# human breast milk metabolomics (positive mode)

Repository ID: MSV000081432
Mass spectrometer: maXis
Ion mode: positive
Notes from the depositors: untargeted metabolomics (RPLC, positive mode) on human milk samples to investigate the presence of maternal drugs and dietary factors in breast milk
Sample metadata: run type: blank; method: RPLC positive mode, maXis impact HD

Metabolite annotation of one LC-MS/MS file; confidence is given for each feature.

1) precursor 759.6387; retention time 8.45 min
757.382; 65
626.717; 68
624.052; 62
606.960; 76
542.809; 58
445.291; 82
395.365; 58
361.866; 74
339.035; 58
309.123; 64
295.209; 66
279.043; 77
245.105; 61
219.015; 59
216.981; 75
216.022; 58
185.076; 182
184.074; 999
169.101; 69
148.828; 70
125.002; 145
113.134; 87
Fragments are those of a sphingomyelin. Mass fits SM 38:1;O2, C43H87N2O6P, as [M+H]+.

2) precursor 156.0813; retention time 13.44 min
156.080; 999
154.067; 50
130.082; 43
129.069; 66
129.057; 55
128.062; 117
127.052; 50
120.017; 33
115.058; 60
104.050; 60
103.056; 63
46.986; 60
Fragments: 129.069 C10H9+, 104.050 C7H6N+, 103.056 C8H7+. The ion is C11H10N+.
